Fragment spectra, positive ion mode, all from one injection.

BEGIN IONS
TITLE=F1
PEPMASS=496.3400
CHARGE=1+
45.0351 8
71.0858 6 C5H11+
86.0952 9 C5H12N+
104.1068 100 C5H14NO+
124.9950 4
184.0732 77 C5H15NO4P+
185.0776 6
258.1090 6 C8H21NO6P+
281.0735 3
353.7910 4
444.7124 3
478.3309 21 C24H49NO6P+ (loss of H2O)
479.3317 4
496.3368 92 C24H51NO7P+ (precursor)
END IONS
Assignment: Lipid: LPC 16:0 (C24H50NO7P, [M+H]+).

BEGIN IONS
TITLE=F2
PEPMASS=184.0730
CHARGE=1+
45.0337 5 C2H5O+ (loss of C3H10NO3P)
55.9340 6
60.0799 18 C3H10N+ (loss of C2H5O4P)
71.0748 10
80.9719 7
86.0963 81 C5H12N+ (loss of H3PO4)
97.9406 8
98.9840 28 H4O4P+ (loss of C5H11N)
104.1053 5
125.0000 100 C2H6O4P+ (loss of C3H9N)
134.8915 7
138.0977 5
156.8889 5
184.0722 25 C5H15NO4P+ (precursor)
END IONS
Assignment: Composition C5H15NO4P+; not identified further.

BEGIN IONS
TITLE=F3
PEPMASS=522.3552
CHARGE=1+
60.0816 2
86.0966 8 C5H12N+
104.1075 92 C5H14NO+
105.1103 2
124.9998 2
184.0733 94 C5H15NO4P+
185.0755 2
258.1078 2
339.2876 2
504.3431 14 C26H51NO6P+ (loss of H2O)
505.3472 2
522.3551 100 C26H53NO7P+ (precursor)
END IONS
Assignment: LPC 18:1, C26H52NO7P, [M+H]+; lysophosphatidylcholine by its class-specific fragments.

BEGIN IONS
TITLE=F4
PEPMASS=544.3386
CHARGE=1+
86.0967 11 C5H12N+
104.1071 100 C5H14NO+
105.1102 2
146.9811 5 C2H5NaO4P+
339.2868 2
485.2628 78 C23H43NaO7P+ (loss of C3H9N)
486.2663 9
544.3361 75 C26H52NNaO7P+ (precursor)
END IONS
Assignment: [M+Na]+ of LPC 18:1, C26H52NO7P; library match, given at the level the spectrum supports. Double-bond position and branching are not determined. Belongs to lysophosphatidylcholine. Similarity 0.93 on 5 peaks.

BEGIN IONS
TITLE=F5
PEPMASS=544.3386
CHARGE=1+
86.0965 12 C5H12N+
104.1071 100 C5H14NO+
105.1104 3
146.9809 4 C2H5NaO4P+
339.2878 2
485.2627 75 C23H43NaO7P+ (loss of C3H9N)
486.2671 8
544.3361 70 C26H52NNaO7P+ (precursor)
END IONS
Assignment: LPC 18:1, C26H52NO7P, [M+Na]+ (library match). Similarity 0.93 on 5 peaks.

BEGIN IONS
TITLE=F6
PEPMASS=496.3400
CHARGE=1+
60.0814 9 C3H10N+
89.0609 7
104.1070 100 C5H14NO+
105.1111 18
124.9995 6 C2H6O4P+
129.0910 4 C7H13O2+
129.1269 6 C8H17O+
184.0729 74 C5H15NO4P+
249.1803 6
258.1071 5
368.9961 5
478.3259 14 C24H49NO6P+ (loss of H2O)
479.1829 4
496.3364 61 C24H51NO7P+ (precursor)
END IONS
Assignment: Fragments are those of a lysophosphatidylcholine. Mass fits LPC 16:0, C24H50NO7P, as [M+H]+.

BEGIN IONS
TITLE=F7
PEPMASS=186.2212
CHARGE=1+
41.0390 17 C3H5+ (loss of C9H23N)
57.0700 45 C4H9+ (loss of C8H19N)
58.0738 4
72.0810 7 C4H10N+ (loss of C8H18)
74.0965 19 C4H12N+ (loss of C8H16)
93.0562 4
96.9367 3
98.9737 2
100.9346 3
106.9533 3
128.1427 5 C8H18N+ (loss of C4H10)
130.1587 65 C8H20N+ (loss of C4H8)
140.9154 3
186.2202 100 C12H28N+ (precursor)
END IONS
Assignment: Composition C12H28N+; not identified further. Likely class: Organonitrogen compounds.

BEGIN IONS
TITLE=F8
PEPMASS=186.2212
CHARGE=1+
41.0392 31 C3H5+ (loss of C9H23N)
57.0703 36 C4H9+ (loss of C8H19N)
69.0716 4
72.0814 3 C4H10N+ (loss of C8H18)
74.0968 15 C4H12N+ (loss of C8H16)
81.9499 3
88.0231 3
112.9575 1
128.9998 1
130.1588 56 C8H20N+ (loss of C4H8)
159.8435 2
167.0438 1
168.8686 1
186.2219 100 C12H28N+ (precursor)
END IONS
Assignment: Composition C12H28N+; not identified further. Likely class: Organonitrogen compounds.

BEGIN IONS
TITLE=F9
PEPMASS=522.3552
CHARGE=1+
60.0815 1
86.0966 6 C5H12N+
97.1022 2
104.1071 100 C5H14NO+
105.1093 2
124.9998 2
166.0636 1
184.0727 98 C5H15NO4P+
185.0758 2
258.1082 4
339.2888 3
504.3443 16 C26H51NO6P+ (loss of H2O)
505.3433 2
522.3542 88 C26H53NO7P+ (precursor)
END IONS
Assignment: [M+H]+ of LPC 18:1, C26H52NO7P (rule-based lipid annotation). Double-bond position and branching are not determined.

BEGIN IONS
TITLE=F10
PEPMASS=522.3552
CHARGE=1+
71.0718 1
86.0959 7 C5H12N+
104.1071 87 C5H14NO+
105.1111 3
124.9988 3
166.0634 2
184.0728 90 C5H15NO4P+
185.0756 4
258.1086 4
339.2805 1
504.3444 15 C26H51NO6P+ (loss of H2O)
505.3447 3
522.3541 100 C26H53NO7P+ (precursor)
END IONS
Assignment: lysophosphatidylcholine; LPC 18:1; C26H52NO7P; [M+H]+.

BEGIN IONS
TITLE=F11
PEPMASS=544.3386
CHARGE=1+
60.0792 2
86.0959 11 C5H12N+
104.1073 100 C5H14NO+
105.1020 2
146.9805 2 C2H5NaO4P+
184.0707 3
268.2119 2
450.6771 1
480.7698 2
485.1523 1
485.2631 76 C23H43NaO7P+ (loss of C3H9N)
485.5156 2
486.2676 10
544.3373 67 C26H52NNaO7P+ (precursor)
END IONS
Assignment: C26H52NO7P, seen as [M+Na]+: LPC 18:1. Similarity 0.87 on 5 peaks.

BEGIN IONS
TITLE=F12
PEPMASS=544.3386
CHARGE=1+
55.0553 5
86.0959 9 C5H12N+
87.1024 5
104.1069 100 C5H14NO+
146.9811 10 C2H5NaO4P+
209.0865 3
445.7981 6
477.2686 3
485.2628 86 C23H43NaO7P+ (loss of C3H9N)
485.9611 3
486.2629 14
501.3585 4
528.6854 3
544.3349 92 C26H52NNaO7P+ (precursor)
END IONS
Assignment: C26H52NNaO7P+; most likely C26H52NO7P as [M+Na]+. No structure assigned. Likely class: Glycerophospholipids.

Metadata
Sample origin: Homo sapiens
MS platform: 6545 Q-TOF LC/MS
Dataset: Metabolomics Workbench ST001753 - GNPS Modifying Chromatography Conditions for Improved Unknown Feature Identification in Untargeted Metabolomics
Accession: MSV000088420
